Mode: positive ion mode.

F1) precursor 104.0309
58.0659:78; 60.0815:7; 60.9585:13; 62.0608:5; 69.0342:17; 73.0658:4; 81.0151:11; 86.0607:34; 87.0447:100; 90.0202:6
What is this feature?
No confident match or formula. tR 1364 s.

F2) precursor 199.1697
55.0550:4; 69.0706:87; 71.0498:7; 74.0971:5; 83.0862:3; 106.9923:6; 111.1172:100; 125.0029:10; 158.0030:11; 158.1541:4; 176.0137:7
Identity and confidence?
Composition C12H23O2+; not identified further. Estimated probability 1.00. tR 1394 s.
Peak formulas, by exact mass: 55.0550 = C4H7+; 69.0706 = C5H9+; 71.0498 = C4H7O+; 111.1172 = C8H15+ loss of C4H8O2
Candidates for C12H24O3 [M+H-H2O]+, with the chance of each: 0.14 CC(C)C(=O)OCC(C)(C)C(O)C(C)C; 0.86 not listed

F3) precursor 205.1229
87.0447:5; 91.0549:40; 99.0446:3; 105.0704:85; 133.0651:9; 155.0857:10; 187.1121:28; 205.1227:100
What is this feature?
Composition C13H17O2+; not identified further. Estimated probability 0.98. tR 1366 s.
Peak formulas, by exact mass: 87.0447 = C4H7O2+; 91.0549 = C7H7+; 105.0704 = C8H9+; 133.0651 = C9H9O+ loss of C4H8O; 155.0857 = C12H11+ loss of CH6O2; 187.1121 = C13H15O+ loss of H2O; 205.1227 = C13H17O2+ precursor
Candidates for C13H16O2 [M+H]+, with the chance of each: 0.17 COC(C)=CC(=O)CCc1ccccc1 (in silico); 0.05 3-methoxy-2-[(1R)-1-phenylethyl]-2,5-dihydrofuran, COC1=CCOC1C(C)c1ccccc1; 0.78 not listed

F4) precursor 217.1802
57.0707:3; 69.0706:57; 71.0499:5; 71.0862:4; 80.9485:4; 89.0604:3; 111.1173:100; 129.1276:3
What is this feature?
C12H25O3+; most likely C12H24O3 as [M+H]+. No structure assigned. Estimated probability 0.96. tR 1395 s.
Peak formulas, by exact mass: 69.0706 = C5H9+; 71.0499 = C4H7O+; 71.0862 = C5H11+; 111.1173 = C8H15+
Candidates for C12H24O3 [M+H]+, with the chance of each: 0.15 CC(C)C(=O)OCC(C)(C)C(O)C(C)C; 0.04 3-hydroxy-2,4,4-trimethylpentyl 2-methylpropanoate, CC(C)C(=O)OCC(C)C(O)C(C)(C)C; 0.81 not listed

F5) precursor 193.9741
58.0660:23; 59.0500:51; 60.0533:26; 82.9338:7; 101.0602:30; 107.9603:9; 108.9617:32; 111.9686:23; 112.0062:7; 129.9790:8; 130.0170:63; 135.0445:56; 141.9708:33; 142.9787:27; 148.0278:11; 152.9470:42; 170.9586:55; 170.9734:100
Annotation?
No annotation. tR 1406 s.

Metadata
Organism or sample type: Piper methysticum
Mass spectrometer: Q Exactive
Strain: Honokane
Material: stem
Title: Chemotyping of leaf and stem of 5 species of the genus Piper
